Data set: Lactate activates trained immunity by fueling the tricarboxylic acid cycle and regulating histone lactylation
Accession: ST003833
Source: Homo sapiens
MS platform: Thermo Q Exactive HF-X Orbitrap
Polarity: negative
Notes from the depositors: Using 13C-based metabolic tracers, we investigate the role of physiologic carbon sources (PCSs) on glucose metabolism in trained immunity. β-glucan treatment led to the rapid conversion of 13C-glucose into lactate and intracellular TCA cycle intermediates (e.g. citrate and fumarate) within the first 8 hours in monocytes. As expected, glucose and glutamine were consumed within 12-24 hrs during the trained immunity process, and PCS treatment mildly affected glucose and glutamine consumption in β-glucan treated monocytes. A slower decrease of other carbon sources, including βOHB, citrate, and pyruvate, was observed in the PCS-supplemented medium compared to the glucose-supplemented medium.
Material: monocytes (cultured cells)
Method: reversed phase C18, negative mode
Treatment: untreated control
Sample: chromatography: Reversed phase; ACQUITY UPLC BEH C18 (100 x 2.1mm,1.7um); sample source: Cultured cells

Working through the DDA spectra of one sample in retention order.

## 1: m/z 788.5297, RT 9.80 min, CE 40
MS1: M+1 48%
picco 78.9591: 36 [O3P-];
picco 81.0307: 9;
picco 128.0839: 9;
picco 279.2341: 93 [C18H31O2-];
picco 303.7975: 43;
picco 327.2346: 14 [C22H31O2-];
picco 329.2497: 100 [C22H33O2-];
picco 335.2614: 10 [C21H35O3-];
picco 393.8089: 11;
picco 519.5118: 12;
picco 559.1268: 10;
picco 600.9028: 11;
picco 636.8238: 10;
picco 737.7401: 11;
picco 737.8027: 22;
picco 788.5305: 35 [precursor]
Ion C45H75NO8P-, likely [M-H]- of C45H76NO8P; structure open. Likely class: Glycerophospholipids. (p = 1.00)

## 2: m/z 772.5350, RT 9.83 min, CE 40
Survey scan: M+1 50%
picco 54.8981: 15;
picco 59.0137: 17 [C2H3O2-];
picco 78.9593: 74 [O3P-];
picco 108.9799: 15;
picco 134.9689: 14;
picco 135.1621: 14;
picco 140.0123: 21 [C2H7NO4P-];
picco 141.9594: 13;
picco 181.2238: 14;
picco 283.2440: 41 [C21H31-];
picco 296.3674: 17;
picco 303.7993: 80;
picco 327.2339: 100 [C22H31O2-];
picco 462.3008: 33;
picco 725.3533: 15;
picco 759.0125: 14;
picco 772.5328: 36 [precursor]
[M-H]- of PE O-40:8, C45H76NO7P. (p = 1.00)

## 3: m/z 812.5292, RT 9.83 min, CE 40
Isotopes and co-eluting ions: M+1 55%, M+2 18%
picco 78.0730: 11;
picco 78.9594: 28 [O3P-];
picco 140.1389: 11;
picco 283.2436: 19 [C21H31-];
picco 303.7925: 43;
picco 305.2499: 52 [C20H33O2-];
picco 320.2805: 13 [C17H38NO4-];
picco 327.2337: 100 [C22H31O2-];
picco 408.9180: 16;
picco 442.9566: 13;
picco 737.7775: 29;
picco 737.8478: 16;
picco 802.1169: 12;
picco 812.5229: 18 [precursor]
Ion C47H75NO8P-, likely [M-H]- of C47H76NO8P; structure open. Likely class: Glycerophospholipids. (p = 1.00)

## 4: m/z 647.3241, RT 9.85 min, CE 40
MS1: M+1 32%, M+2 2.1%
picco 78.9592: 75 [O3P-];
picco 96.9699: 17 [H2O4P-];
picco 125.0181: 6;
picco 138.9527: 6;
picco 152.9964: 65 [C3H6O5P-];
picco 241.0122: 27 [C6H10O8P-];
picco 296.2518: 6;
picco 303.7963: 29;
picco 315.0507: 12;
picco 331.2650: 36 [C22H35O2-];
picco 347.2527: 5;
picco 391.2370: 7;
picco 515.8095: 6;
picco 628.5279: 60;
picco 629.5271: 37;
picco 647.3246: 100 [precursor]
LPI 22:4, C31H53O12P, [M-H]-; lysophosphatidylinositol by its class-specific fragments. The chain is known only by its carbons and double bonds.

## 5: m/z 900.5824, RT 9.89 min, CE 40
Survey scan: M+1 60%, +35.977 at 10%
picco 78.9592: 65 [O3P-];
picco 83.1128: 23;
picco 84.0304: 20;
picco 253.2185: 57 [C16H29O2-];
picco 268.0373: 20 [C11H11NO5P-];
picco 291.8718: 25;
picco 303.8000: 100;
picco 304.8839: 24;
picco 305.2497: 60 [C20H33O2-];
picco 327.2342: 92 [C22H31O2-];
picco 395.0320: 27 [C20H12O7P-];
picco 436.8147: 26;
picco 628.5268: 28;
picco 645.5365: 31 [C41H74O3P-];
picco 646.5413: 27 [C40H72NO5-];
picco 717.4482: 22;
picco 737.7125: 40;
picco 737.7776: 50;
picco 840.5573: 75 [C49H79NO8P- loss of C2H4O2]
Lipid: PC 20:3_22:6 (C50H82NO8P, [M+HCOO]-).

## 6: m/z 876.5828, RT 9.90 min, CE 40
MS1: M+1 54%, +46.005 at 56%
picco 65.9719: 9;
picco 67.8938: 7;
picco 78.9592: 46 [O3P-];
picco 88.9645: 7;
picco 113.0226: 6;
picco 113.0288: 7;
picco 115.0948: 8;
picco 116.0832: 7;
picco 124.9845: 7;
picco 125.1188: 7;
picco 126.8284: 7;
picco 129.9058: 8;
picco 168.0432: 9 [C4H11NO4P-];
picco 255.2332: 20 [C16H31O2-];
picco 268.7567: 7;
picco 279.2338: 65 [C18H31O2-];
picco 279.2996: 8;
picco 303.8000: 33;
picco 329.2493: 100 [C22H33O2-];
picco 355.1529: 7 [C14H28O8P-];
picco 554.6618: 8;
picco 816.5623: 69
Head-group and chain ions give phosphatidylcholine: PC 18:2_22:5, C48H82NO8P, [M+HCOO]-. Double-bond positions are not determined.

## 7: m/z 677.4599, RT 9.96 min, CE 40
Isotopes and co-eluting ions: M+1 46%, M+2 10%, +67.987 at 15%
picco 59.0139: 9 [C2H3O2-];
picco 229.1967: 6 [C17H25-];
picco 263.0601: 2;
picco 283.2437: 37 [C21H31-];
picco 303.7994: 9;
picco 327.2108: 3;
picco 327.2337: 100 [C22H31O2-];
picco 677.4602: 78 [precursor]
The ion is C44H62NaO4-. Another ion of the same compound would help confirm this. (p = 0.98)

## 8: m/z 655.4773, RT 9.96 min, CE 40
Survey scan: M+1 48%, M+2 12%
picco 59.0139: 6 [C2H3O2-];
picco 229.1965: 7 [C17H25-];
picco 283.2436: 41 [C21H31-];
picco 303.8023: 2;
picco 327.2338: 100 [C22H31O2-]
The ion is C44H63O4-. Likely class: Fatty Acyls. (p = 1.00)

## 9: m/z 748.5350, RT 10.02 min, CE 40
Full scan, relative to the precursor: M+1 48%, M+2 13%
picco 59.0139: 4 [C2H3O2-];
picco 78.9592: 39 [O3P-];
picco 140.0124: 8 [C2H7NO4P-];
picco 163.0170: 3;
picco 196.0388: 5 [C5H11NO5P-];
picco 239.2390: 2;
picco 259.2435: 4 [C19H31-];
picco 285.2589: 4;
picco 303.2337: 88 [C20H31O2-];
picco 303.7940: 4;
picco 329.2495: 100 [C22H33O2-];
picco 418.2739: 4;
picco 436.2847: 12 [C21H43NO6P-];
picco 444.2899: 3;
picco 462.2999: 9 [C23H45NO6P-];
picco 748.5349: 43 [precursor]
Ion C43H75NO7P-, likely [M-H]- of C43H76NO7P; structure open. Likely class: Glycerophospholipids. (p = 0.99)

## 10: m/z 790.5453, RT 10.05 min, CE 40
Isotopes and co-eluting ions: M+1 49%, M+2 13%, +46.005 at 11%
picco 59.0139: 6 [C2H3O2-];
picco 78.9592: 30 [O3P-];
picco 122.0015: 3;
picco 140.0124: 8 [C2H7NO4P-];
picco 161.2078: 2;
picco 166.8537: 2;
picco 196.0392: 4;
picco 225.0734: 3;
picco 235.9049: 3;
picco 237.2782: 3;
picco 281.2490: 64 [C18H33O2-];
picco 285.2597: 14 [C21H33-];
picco 303.8066: 7;
picco 329.2493: 100 [C22H33O2-];
picco 351.3580: 3;
picco 439.8430: 3;
picco 454.4366: 3;
picco 478.2969: 9 [C23H45NO7P-];
picco 776.1863: 3;
picco 776.8497: 3;
picco 790.5453: 22 [precursor]
phosphatidylethanolamine; PE 18:1_22:5; C45H78NO8P; [M-H]-. Chain lengths come from the fragments; sn-positions and double-bond positions are open.

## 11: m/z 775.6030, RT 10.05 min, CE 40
picco 59.0138: 3;
picco 78.9592: 100 [O3P-];
picco 125.0014: 7 [C2H6O4P-];
picco 168.0437: 24 [C4H11NO4P-];
picco 181.0277: 4;
picco 255.2337: 4 [C16H31O2-];
picco 256.2367: 3;
picco 279.2337: 5 [C18H31O2-];
picco 280.2371: 3;
picco 281.2491: 5 [C18H33O2-];
picco 282.2531: 6;
picco 283.2439: 15 [C21H31-];
picco 283.2648: 40 [C18H35O2-];
picco 284.2471: 3;
picco 284.2683: 3;
picco 303.7971: 4;
picco 327.2337: 56 [C22H31O2-];
picco 328.2374: 15;
picco 329.2404: 3;
picco 465.2977: 7 [C23H46O7P-];
picco 481.3144: 3;
picco 715.5804: 47 [C40H80N2O6P- loss of C2H4O2]
[M+HCOO]- of SM 36:1;O2, C41H83N2O6P. (p = 0.92)

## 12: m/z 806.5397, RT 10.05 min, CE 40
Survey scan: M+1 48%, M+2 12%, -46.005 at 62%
picco 59.0143: 7 [C2H3O2-];
picco 66.0614: 10;
picco 78.9592: 48 [O3P-];
picco 83.0195: 10;
picco 122.0016: 13 [C2H5NO3P-];
picco 140.0121: 13 [C2H7NO4P-];
picco 229.1920: 7;
picco 241.1963: 9 [C18H25-];
picco 274.0211: 12;
picco 283.2650: 100 [C18H35O2-];
picco 291.9422: 10;
picco 299.2397: 11 [C21H31O-];
picco 303.7936: 34;
picco 325.2186: 15 [C22H29O2-];
picco 343.2286: 78 [C22H31O3-];
picco 374.2177: 8;
picco 480.3081: 12 [C23H47NO7P-];
picco 751.0054: 9;
picco 806.5371: 60 [precursor]
The ion is C45H77NO9P-. Likely class: Glycerophospholipids. (p = 0.99)

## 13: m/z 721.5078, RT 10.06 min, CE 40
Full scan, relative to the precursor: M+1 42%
picco 78.9592: 13 [O3P-];
picco 152.9965: 11 [C3H6O5P-];
picco 171.0073: 2;
picco 255.2334: 100 [C16H31O2-];
picco 303.8041: 5;
picco 721.5067: 31 [precursor]
Level 3: PG 16:0_16:0 | C38H75O10P | [M-H]-. The spectrum gives chain length, not branching or attachment site.

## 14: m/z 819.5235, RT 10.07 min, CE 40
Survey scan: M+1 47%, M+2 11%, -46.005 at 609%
picco 68.9583: 5;
picco 78.9592: 25 [O3P-];
picco 98.9894: 5;
picco 101.9206: 5;
picco 107.0510: 6 [C7H7O-];
picco 152.9967: 17 [C3H6O5P-];
picco 208.1046: 6;
picco 279.2335: 100 [C18H31O2-];
picco 281.2492: 78 [C18H33O2-];
picco 283.2438: 9 [C21H31-];
picco 303.7911: 16;
picco 327.2339: 56 [C22H31O2-];
picco 329.2489: 35 [C22H33O2-];
picco 419.8507: 7;
picco 524.3480: 7;
picco 673.9526: 6;
picco 685.6906: 7;
picco 737.7653: 9;
picco 792.9774: 7;
picco 819.5233: 55 [precursor]
Level 3: PG 40:7 | C46H77O10P | [M-H]-.

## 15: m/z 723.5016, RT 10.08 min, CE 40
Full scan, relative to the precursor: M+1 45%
picco 78.9592: 7 [O3P-];
picco 125.0014: 5 [C2H6O4P-];
picco 181.0275: 3;
picco 255.2335: 44 [C16H31O2-];
picco 259.2434: 6 [C19H31-];
picco 303.2336: 100 [C20H31O2-];
picco 437.2683: 9 [C21H42O7P-];
picco 723.5018: 14 [precursor]
Ion C41H72O8P-, likely [M-H]- of C41H73O8P; structure open. Likely class: Glycerophospholipids. (p = 1.00).
Candidates for C41H73O8P [M-H]-, with the chance of each: CCCCCC=CCC=CCC=CCC=CCCCC(=O)OC(COC(=O)CCCCCCCCCCCCCCC)COP(=O)(O)OCC, p=0.45; CCC=CCC=CCC=CCCCCCCCC(=O)OC(COC(=O)CCCCCCCC=CCCCCCCCC)COP(=O)(O)OCC, p=0.12; something else, p=0.43

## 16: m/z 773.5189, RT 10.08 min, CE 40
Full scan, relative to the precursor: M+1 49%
picco 59.0139: 5 [C2H3O2-];
picco 78.9592: 24 [O3P-];
picco 125.0013: 11 [C2H6O4P-];
picco 152.9963: 2;
picco 181.0277: 6 [C5H10O5P-];
picco 229.1969: 4;
picco 281.2491: 82 [C18H33O2-];
picco 283.2436: 32 [C21H31-];
picco 327.2337: 100 [C22H31O2-];
picco 328.2364: 2;
picco 445.2742: 2;
picco 463.2833: 13 [C23H44O7P-];
picco 773.5186: 17 [precursor]
Ion C45H74O8P-, likely [M-H]- of C45H75O8P; structure open. Likely class: Glycerophospholipids. (p = 0.97).
Candidates for C45H75O8P [M-H]-, with the chance of each: CCC=CCC=CCC=CCC=CCC=CCC=CCCC(=O)OC(COC(=O)CCCCCCCC=CCCCCCCCC)COP(=O)(O)OCC, p=0.27; CCC=CCC=CCC=CCC=CCC=CCC=CCCC(=O)OC(COC(=O)CCCCCCCC=CCCCCCCCCC)COP(=O)(O)OC, p=0.04; CCC=CCC=CCC=CCC=CCC=CCC=CCCC(=O)OCC(COP(=O)(O)OCC)OC(=O)CCCCCCCC=CCCCCCCCC (in silico), p=0.04; CCC=CCC=CCC=CCC=CCC=CCCCC(=O)OC(COC(=O)CCCCCCCCCC=CCC=CCCCCC)COP(=O)(O)OCC, p=0.04; something else, p=0.61

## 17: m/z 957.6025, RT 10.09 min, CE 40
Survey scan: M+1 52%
picco 73.9690: 15;
picco 78.9592: 28 [O3P-];
picco 79.9421: 15;
picco 98.8798: 17;
picco 103.0649: 16;
picco 112.8717: 15;
picco 119.9814: 19;
picco 179.8279: 15;
picco 281.2496: 100 [C18H33O2-];
picco 288.7047: 17;
picco 303.8050: 77;
picco 400.9144: 16;
picco 409.2460: 17;
picco 458.6878: 17;
picco 478.2956: 94;
picco 518.2090: 16;
picco 624.1385: 20;
picco 700.8270: 18;
picco 815.9618: 21
The ion is C46H91N2O14P2-. Likely class: Glycerophospholipids. Another ion of the same compound would help confirm this. (p = 0.91)

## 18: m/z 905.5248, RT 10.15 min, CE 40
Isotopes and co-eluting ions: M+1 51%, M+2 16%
picco 78.9592: 55 [O3P-];
picco 96.9699: 9 [H2O4P-];
picco 112.9861: 8;
picco 135.8907: 4;
picco 152.9966: 13 [C3H6O5P-];
picco 241.0123: 31 [C6H10O8P-];
picco 248.9719: 4;
picco 279.2339: 10 [C18H31O2-];
picco 303.2330: 25 [C20H31O2-];
picco 303.8006: 20;
picco 413.0500: 6 [C13H18O13P-];
picco 439.2278: 10;
picco 487.2225: 5;
picco 503.5855: 4;
picco 663.8362: 6;
picco 833.0117: 5;
picco 837.6576: 5;
picco 868.6659: 5;
picco 905.5250: 100 [precursor]
Head-group and chain ions give phosphatidylinositol: PI 20:4_20:4, C49H79O13P, [M-H]-. Chain lengths come from the fragments; sn-positions and double-bond positions are open.
